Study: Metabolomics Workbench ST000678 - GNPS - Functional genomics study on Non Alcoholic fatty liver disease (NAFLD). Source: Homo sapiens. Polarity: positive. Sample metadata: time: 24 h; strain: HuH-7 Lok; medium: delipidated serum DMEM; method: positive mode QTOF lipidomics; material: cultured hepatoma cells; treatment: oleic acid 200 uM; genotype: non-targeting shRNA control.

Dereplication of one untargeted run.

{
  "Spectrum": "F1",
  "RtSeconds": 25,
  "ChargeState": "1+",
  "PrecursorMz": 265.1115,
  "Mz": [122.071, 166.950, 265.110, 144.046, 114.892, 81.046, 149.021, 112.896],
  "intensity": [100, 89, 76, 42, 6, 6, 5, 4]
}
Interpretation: Composition C12H17N4OS+; not identified further. Confidence 1.00.
Assigned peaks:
  m/z 81.046 C4H5N2+
  m/z 122.071 C6H8N3+
  m/z 265.110 C12H17N4OS+ precursor

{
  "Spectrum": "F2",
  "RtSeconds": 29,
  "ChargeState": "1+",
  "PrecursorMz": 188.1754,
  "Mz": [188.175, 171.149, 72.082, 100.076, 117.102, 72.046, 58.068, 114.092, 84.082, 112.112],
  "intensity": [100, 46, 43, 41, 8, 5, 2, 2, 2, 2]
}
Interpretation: Neutral formula C9H21N3O ([M+H]+); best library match N1-Acetylspermidine, SMILES NCCCCNCCCNC(C)=O.
Assigned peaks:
  m/z 100.076 C5H10NO+ (C4H12N2 lost)
  m/z 112.112 C7H14N+ (C2H8N2O lost)
  m/z 114.092 C6H12NO+ (C3H10N2 lost)
  m/z 117.102 C5H13N2O+ (C4H9N lost)
  m/z 171.149 C9H19N2O+ (NH3 lost)
  m/z 188.175 C9H22N3O+ precursor

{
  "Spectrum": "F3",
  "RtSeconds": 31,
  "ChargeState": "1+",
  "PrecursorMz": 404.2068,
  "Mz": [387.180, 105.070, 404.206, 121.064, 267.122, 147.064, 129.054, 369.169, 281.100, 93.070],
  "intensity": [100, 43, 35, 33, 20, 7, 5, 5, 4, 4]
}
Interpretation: C22H30NO6+; most likely C22H26O6 as [M+NH4]+. No structure assigned. Confidence 0.99.
Assigned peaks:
  m/z 93.070 C7H9+
  m/z 105.070 C8H9+
  m/z 121.064 C8H9O+
  m/z 129.054 C6H9O3+
  m/z 267.122 C14H19O5+
  m/z 281.100 C14H17O6+
  m/z 369.169 C22H25O5+ (H2O + NH3 lost)
  m/z 387.180 C22H27O6+ (NH3 lost)
  m/z 404.206 C22H30NO6+ precursor
Structure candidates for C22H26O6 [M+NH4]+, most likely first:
  Cc1ccc(C2OC3COC(c4ccc(C)cc4)OC3C(C(O)CO)O2)cc1 0.47
  Cc1cccc(C2OC3COC(c4cccc(C)c4)OC3C(C(O)CO)O2)c1 0.06
  Cc1ccccc1C1OC2COC(c3ccccc3C)OC2C(C(O)CO)O1 0.05
  Cc1ccc(C2OCC(C3OC(c4ccc(C)cc4)OC3C(O)CO)O2)cc1 0.04
  not listed 0.38

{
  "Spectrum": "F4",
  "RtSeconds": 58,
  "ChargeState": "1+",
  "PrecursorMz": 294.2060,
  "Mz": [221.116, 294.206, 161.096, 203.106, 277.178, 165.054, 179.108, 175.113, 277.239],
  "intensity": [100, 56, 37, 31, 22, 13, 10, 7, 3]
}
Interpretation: Composition C17H28NO3+; not identified further. Confidence 1.00.
Assigned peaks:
  m/z 161.096 C11H13O+
  m/z 165.054 C9H9O3+
  m/z 175.113 C12H15O+
  m/z 179.108 C11H15O2+
  m/z 221.116 C13H17O3+ (C4H11N lost)
  m/z 277.178 C17H25O3+ (NH3 lost)
  m/z 294.206 C17H28NO3+ precursor

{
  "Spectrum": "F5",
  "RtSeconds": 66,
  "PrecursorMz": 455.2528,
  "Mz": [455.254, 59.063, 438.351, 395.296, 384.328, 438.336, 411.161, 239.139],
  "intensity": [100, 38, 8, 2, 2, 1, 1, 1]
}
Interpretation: Not annotated.

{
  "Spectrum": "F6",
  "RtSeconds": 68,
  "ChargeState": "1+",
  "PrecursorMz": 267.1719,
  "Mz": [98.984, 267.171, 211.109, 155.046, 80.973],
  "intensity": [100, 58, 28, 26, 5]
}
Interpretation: C12H27O4P, seen as [M+H]+; assigned to Tributyl phosphate, CCCCOP(=O)(OCCCC)OCCCC. Likely class: Organic phosphoric acids and derivatives. Confidence 0.92.
Assigned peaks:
  m/z 80.973 H2O3P+
  m/z 98.984 H4O4P+
  m/z 155.046 C4H12O4P+
  m/z 211.109 C8H20O4P+ (C4H8 lost)
  m/z 267.171 C12H28O4P+ precursor
Structure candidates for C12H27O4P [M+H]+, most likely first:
  Tributyl phosphate, CCCCOP(=O)(OCCCC)OCCCC 0.92
  not listed 0.08

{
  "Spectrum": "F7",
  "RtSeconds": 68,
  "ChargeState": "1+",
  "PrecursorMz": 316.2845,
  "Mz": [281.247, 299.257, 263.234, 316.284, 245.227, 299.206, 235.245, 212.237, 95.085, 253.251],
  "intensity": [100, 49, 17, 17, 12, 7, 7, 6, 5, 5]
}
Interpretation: C18H38NO3+; most likely C18H34O3 as [M+NH4]+. No structure assigned. Confidence 0.97.
Assigned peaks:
  m/z 95.085 C7H11+
  m/z 212.237 C14H30N+
  m/z 245.227 C18H29+ (H9NO3 lost)
  m/z 253.251 C17H33O+ (CH5NO2 lost)
  m/z 281.247 C18H33O2+ (H2O + NH3 lost)
  m/z 299.257 C18H35O3+ (NH3 lost)
  m/z 316.284 C18H38NO3+ precursor
Structure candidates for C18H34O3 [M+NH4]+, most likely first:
  10-Oxooctadecanoic acid, CCCCCCCCC(=O)CCCCCCCCC(=O)O 0.19
  FA 18:1+1O, CCCCCCCCC1OC1CCCCCCCC(=O)O 0.13
  9-Oxooctadecanoic acid, CCCCCCCCCC(=O)CCCCCCCC(=O)O 0.10
  8-oxo-octadecanoic acid, CCCCCCCCCCC(=O)CCCCCCC(=O)O 0.03
  12-Oxooctadecanoic acid, CCCCCCC(=O)CCCCCCCCCCC(=O)O 0.03
  not listed 0.52

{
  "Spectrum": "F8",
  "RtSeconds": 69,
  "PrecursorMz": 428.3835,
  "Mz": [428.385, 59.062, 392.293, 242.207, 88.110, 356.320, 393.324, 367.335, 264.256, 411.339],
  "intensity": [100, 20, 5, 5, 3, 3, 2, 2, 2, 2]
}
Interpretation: Not annotated.

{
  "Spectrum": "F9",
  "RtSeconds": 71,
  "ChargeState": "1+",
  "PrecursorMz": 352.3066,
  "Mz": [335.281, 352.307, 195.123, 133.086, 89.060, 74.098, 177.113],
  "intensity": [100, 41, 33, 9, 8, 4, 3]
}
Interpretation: C18H42NO5+; most likely C18H38O5 as [M+NH4]+. No structure assigned. Likely class: Organooxygen compounds. Confidence 0.92.
Assigned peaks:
  m/z 195.123 C8H19O5+
  m/z 335.281 C18H39O5+ (NH3 lost)
  m/z 352.307 C18H42NO5+ precursor
Structure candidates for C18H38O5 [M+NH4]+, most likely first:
  2-[2-[2-(2-decoxyethoxy)ethoxy]ethoxy]ethanol, CCCCCCCCCCOCCOCCOCCOCCO 0.49
  2-[2-[2-[2-(8-methylnonoxy)ethoxy]ethoxy]ethoxy]ethanol, CC(C)CCCCCCCOCCOCCOCCOCCO 0.04
  not listed 0.47

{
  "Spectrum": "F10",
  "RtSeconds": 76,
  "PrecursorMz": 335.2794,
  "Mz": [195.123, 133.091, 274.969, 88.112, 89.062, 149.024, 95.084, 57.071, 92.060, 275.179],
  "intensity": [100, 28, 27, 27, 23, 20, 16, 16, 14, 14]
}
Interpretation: Not annotated.

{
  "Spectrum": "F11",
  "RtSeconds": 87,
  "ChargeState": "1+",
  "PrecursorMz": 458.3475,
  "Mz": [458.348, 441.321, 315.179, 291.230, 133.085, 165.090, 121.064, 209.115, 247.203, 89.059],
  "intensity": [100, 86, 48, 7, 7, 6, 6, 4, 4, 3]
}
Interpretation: C25H48NO6+; most likely C25H44O6 as [M+NH4]+. No structure assigned. Confidence 0.99.
Assigned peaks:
  m/z 121.064 C8H9O+
  m/z 165.090 C10H13O2+
  m/z 315.179 C16H27O6+
  m/z 441.321 C25H45O6+ (NH3 lost)
  m/z 458.348 C25H48NO6+ precursor
Structure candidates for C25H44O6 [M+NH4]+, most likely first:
  CCCCCCC(C)(C)c1ccc(OCCOCCOCCOCCOCCO)cc1 0.50
  CCCCCCCCCc1ccc(OCCOCCOCCOCCOCCO)cc1 0.06
  CCC(C)CCC(CC)c1ccc(OCCOCCOCCOCCOCCO)cc1 0.04
  CCCCCC(C)(CC)c1ccc(OCCOCCOCCOCCOCCO)cc1 0.04
  not listed 0.36

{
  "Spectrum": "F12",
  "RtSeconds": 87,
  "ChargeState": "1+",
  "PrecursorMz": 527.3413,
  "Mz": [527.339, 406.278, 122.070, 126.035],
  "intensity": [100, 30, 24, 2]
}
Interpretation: C30H47N4O2S+; most likely C30H47N4O2S as [M]+. No structure assigned. Confidence 0.94.
Assigned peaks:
  m/z 122.070 C6H8N3+
  m/z 406.278 C24H40NO2S+
  m/z 527.339 C30H47N4O2S+ precursor
Structure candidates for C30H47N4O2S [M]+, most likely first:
  CCCCCC=CCC=CCCCCCCCC(=O)OCCc1sc[n+](Cc2cnc(C)nc2N)c1C (in silico) 0.13
  CCCCCC=CCC=CCCCCCCCC(=O)Nc1nc(C)ncc1C[n+]1csc(CCO)c1C (in silico) 0.06
  not listed 0.81

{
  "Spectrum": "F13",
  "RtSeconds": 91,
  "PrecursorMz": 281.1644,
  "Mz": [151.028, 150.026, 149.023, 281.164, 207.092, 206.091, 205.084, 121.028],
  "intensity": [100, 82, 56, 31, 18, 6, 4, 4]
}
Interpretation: Unassigned.

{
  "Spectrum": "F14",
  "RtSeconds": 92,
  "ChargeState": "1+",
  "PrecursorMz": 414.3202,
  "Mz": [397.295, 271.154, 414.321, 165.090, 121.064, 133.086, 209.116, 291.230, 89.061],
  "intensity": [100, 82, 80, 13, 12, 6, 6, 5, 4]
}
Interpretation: C23H44NO5+; most likely C23H40O5 as [M+NH4]+. No structure assigned. Confidence 0.94.
Assigned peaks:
  m/z 121.064 C8H9O+
  m/z 165.090 C10H13O2+
  m/z 209.116 C12H17O3+
  m/z 271.154 C14H23O5+
  m/z 397.295 C23H41O5+ (NH3 lost)
  m/z 414.321 C23H44NO5+ precursor
Structure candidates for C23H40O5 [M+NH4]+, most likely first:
  CCCCCCC(C)(C)c1ccc(OCCOCCOCCOCCO)cc1 0.30
  not listed 0.70

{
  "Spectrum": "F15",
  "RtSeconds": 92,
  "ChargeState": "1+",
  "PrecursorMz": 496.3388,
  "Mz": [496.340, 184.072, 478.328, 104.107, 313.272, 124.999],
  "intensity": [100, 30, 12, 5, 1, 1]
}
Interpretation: [M+H]+ of LPC 16:0, C24H50NO7P (rule-based lipid annotation).
Assigned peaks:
  m/z 104.107 C5H14NO+
  m/z 124.999 C2H6O4P+
  m/z 184.072 C5H15NO4P+
  m/z 313.272 C19H37O3+
  m/z 478.328 C24H49NO6P+ (H2O lost)
  m/z 496.340 C24H51NO7P+ precursor

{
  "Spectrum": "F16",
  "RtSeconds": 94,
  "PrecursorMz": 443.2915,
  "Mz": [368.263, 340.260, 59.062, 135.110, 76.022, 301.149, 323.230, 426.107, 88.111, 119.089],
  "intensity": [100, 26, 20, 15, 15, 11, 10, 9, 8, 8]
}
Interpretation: Unknown.

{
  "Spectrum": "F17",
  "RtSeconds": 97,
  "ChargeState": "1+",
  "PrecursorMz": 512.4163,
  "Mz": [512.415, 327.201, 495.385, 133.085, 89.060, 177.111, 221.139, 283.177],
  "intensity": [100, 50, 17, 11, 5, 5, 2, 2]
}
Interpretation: C26H58NO8+; most likely C26H54O8 as [M+NH4]+. No structure assigned. Confidence 0.97.
Assigned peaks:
  m/z 89.060 C4H9O2+
  m/z 133.085 C6H13O3+
  m/z 177.111 C8H17O4+
  m/z 221.139 C10H21O5+
  m/z 327.201 C14H31O8+
  m/z 512.415 C26H58NO8+ precursor
Structure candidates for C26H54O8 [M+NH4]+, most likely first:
  Dodecylheptaglycol, CCCCCCCCCCCCOCCOCCOCCOCCOCCOCCOCCO 0.18
  CCCCCCCCCCC(C)OCCOCCOCCOCCOCCOCCOCCO (in silico) 0.07
  CCCCCCCC(CCCC)OCCOCCOCCOCCOCCOCCOCCO 0.06
  not listed 0.69

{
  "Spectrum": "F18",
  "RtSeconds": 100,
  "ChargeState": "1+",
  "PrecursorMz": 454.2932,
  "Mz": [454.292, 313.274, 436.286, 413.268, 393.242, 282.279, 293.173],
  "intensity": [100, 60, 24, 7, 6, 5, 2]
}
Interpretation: Lipid: LPE 16:0 (C21H44NO7P, [M+H]+).
Assigned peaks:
  m/z 282.279 C18H36NO+
  m/z 313.274 C19H37O3+
  m/z 393.242 C19H38O6P+ (C2H7NO lost)
  m/z 413.268 C19H42O7P+ (C2H3N lost)
  m/z 454.292 C21H45NO7P+ precursor

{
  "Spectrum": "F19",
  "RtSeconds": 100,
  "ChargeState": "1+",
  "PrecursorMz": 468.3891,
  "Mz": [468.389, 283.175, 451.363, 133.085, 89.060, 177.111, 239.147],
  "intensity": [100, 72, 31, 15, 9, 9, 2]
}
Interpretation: C24H54NO7+; most likely C24H50O7 as [M+NH4]+. No structure assigned. Confidence 0.98.
Assigned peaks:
  m/z 283.175 C12H27O7+
  m/z 451.363 C24H51O7+ (NH3 lost)
  m/z 468.389 C24H54NO7+ precursor
Structure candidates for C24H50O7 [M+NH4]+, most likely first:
  Hexaethylene glycol monododecyl ether, CCCCCCCCCCCCOCCOCCOCCOCCOCCOCCO 0.45
  CCCCCCCCCCC(C)OCCOCCOCCOCCOCCOCCO (in silico) 0.04
  CCCCCCCC(CCCC)OCCOCCOCCOCCOCCOCCO 0.03
  not listed 0.48

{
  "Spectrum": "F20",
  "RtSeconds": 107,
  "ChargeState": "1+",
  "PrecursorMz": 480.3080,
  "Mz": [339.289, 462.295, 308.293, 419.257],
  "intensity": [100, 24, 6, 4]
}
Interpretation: Fragments are those of a lysophosphatidylethanolamine. Mass fits LPE 18:1, C23H46NO7P, as [M+H]+.
Assigned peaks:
  m/z 308.293 C20H38NO+
  m/z 339.289 C21H39O3+
  m/z 462.295 C23H45NO6P+ (H2O lost)

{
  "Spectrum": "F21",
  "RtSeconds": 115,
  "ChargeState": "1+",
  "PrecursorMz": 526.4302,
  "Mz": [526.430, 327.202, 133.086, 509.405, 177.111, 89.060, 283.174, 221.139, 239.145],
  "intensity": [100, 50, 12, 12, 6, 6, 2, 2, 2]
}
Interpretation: C27H60NO8+; most likely C27H56O8 as [M+NH4]+. No structure assigned. Confidence 0.92.
Assigned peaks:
  m/z 283.174 C12H27O7+
  m/z 327.202 C14H31O8+
  m/z 509.405 C27H57O8+ (NH3 lost)
  m/z 526.430 C27H60NO8+ precursor

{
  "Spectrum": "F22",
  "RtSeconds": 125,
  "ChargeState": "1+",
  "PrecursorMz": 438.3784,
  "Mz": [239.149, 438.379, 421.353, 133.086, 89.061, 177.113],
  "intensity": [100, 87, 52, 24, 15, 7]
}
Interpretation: C23H52NO6+; most likely C23H48O6 as [M+NH4]+. No structure assigned. Confidence 0.98.
Assigned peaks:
  m/z 239.149 C10H23O6+
  m/z 421.353 C23H49O6+ (NH3 lost)
  m/z 438.379 C23H52NO6+ precursor
Structure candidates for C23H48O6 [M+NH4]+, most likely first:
  2-[2-[2-[2-(2-tridecoxyethoxy)ethoxy]ethoxy]ethoxy]ethanol, CCCCCCCCCCCCCOCCOCCOCCOCCOCCO 0.20
  CCCCCCCCCCCC(C)OCCOCCOCCOCCOCCO (in silico) 0.08
  CC(C)CC(C)CCCC(C)CCOCCOCCOCCOCCOCCO 0.03
  not listed 0.69

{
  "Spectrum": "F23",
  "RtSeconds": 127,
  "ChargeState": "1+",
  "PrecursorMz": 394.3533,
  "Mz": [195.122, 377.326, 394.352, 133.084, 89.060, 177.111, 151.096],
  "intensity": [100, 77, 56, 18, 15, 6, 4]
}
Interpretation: C21H48NO5+; most likely C21H44O5 as [M+NH4]+. No structure assigned. Confidence 0.95.
Assigned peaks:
  m/z 195.122 C8H19O5+
  m/z 377.326 C21H45O5+ (NH3 lost)
  m/z 394.352 C21H48NO5+ precursor
Structure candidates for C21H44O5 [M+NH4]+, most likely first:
  2-[2-[2-(2-tridecoxyethoxy)ethoxy]ethoxy]ethanol, CCCCCCCCCCCCCOCCOCCOCCOCCO 0.26
  2-[2-[2-[2-(11-methyldodecoxy)ethoxy]ethoxy]ethoxy]ethanol, CC(C)CCCCCCCCCCOCCOCCOCCOCCO 0.03
  not listed 0.71

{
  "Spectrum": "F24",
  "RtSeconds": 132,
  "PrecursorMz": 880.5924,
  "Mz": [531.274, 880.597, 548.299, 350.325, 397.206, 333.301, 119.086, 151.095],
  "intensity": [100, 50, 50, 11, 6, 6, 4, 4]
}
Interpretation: Unassigned.

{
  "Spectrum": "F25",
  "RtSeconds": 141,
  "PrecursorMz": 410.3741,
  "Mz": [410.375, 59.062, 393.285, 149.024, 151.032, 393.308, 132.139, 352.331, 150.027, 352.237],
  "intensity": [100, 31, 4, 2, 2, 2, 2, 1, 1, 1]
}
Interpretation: Unassigned.

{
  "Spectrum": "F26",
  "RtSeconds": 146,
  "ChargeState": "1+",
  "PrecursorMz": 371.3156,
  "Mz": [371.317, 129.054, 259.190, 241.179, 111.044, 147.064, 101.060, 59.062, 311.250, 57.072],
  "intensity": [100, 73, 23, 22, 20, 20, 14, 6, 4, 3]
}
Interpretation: Composition C22H43O4+; not identified further. Confidence 1.00.
Assigned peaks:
  m/z 101.060 C5H9O2+
  m/z 111.044 C6H7O2+
  m/z 129.054 C6H9O3+
  m/z 147.064 C6H11O4+
  m/z 241.179 C14H25O3+
  m/z 259.190 C14H27O4+
  m/z 371.317 C22H43O4+ precursor

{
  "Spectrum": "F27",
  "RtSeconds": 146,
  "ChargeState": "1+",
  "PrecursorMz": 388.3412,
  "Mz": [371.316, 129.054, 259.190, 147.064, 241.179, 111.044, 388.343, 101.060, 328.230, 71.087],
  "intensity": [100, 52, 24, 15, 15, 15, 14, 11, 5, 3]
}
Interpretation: Composition C22H46NO4+; not identified further. Likely class: Fatty Acyls. Confidence 1.00.
Assigned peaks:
  m/z 101.060 C5H9O2+
  m/z 111.044 C6H7O2+
  m/z 129.054 C6H9O3+
  m/z 147.064 C6H11O4+
  m/z 259.190 C14H27O4+
  m/z 371.316 C22H43O4+ (NH3 lost)
  m/z 388.343 C22H46NO4+ precursor

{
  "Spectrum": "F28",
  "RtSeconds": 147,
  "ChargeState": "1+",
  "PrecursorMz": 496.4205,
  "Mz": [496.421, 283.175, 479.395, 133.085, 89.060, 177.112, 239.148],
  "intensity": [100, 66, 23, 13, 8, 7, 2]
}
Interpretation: C26H58NO7+; most likely C26H54O7 as [M+NH4]+. No structure assigned. Confidence 0.99.
Assigned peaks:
  m/z 283.175 C12H27O7+
  m/z 479.395 C26H55O7+ (NH3 lost)
  m/z 496.421 C26H58NO7+ precursor
Structure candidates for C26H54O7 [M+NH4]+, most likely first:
  3,6,9,12,15,18-Hexaoxadotriacontan-1-ol, CCCCCCCCCCCCCCOCCOCCOCCOCCOCCOCCO 0.30
  CCCCCCCCCCCCC(C)OCCOCCOCCOCCOCCOCCO (in silico) 0.07
  not listed 0.63

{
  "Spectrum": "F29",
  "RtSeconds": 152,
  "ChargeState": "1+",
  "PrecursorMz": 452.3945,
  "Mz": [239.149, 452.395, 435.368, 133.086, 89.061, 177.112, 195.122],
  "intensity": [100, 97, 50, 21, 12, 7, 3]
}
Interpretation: C24H54NO6+; most likely C24H50O6 as [M+NH4]+. No structure assigned. Confidence 0.98.
Assigned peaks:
  m/z 239.149 C10H23O6+
  m/z 435.368 C24H51O6+ (NH3 lost)
  m/z 452.395 C24H54NO6+ precursor
Structure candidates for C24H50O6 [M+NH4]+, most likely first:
  CCCCCCCCCCCCCCOCCOCCOCCOCCOCCO 0.43
  CCCCCCCCCCCCC(C)OCCOCCOCCOCCOCCO (in silico) 0.05
  not listed 0.52

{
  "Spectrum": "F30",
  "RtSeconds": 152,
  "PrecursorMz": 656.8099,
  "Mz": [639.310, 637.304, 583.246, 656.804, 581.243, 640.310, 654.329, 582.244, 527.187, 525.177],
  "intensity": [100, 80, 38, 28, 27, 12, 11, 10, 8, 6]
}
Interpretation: No annotation.
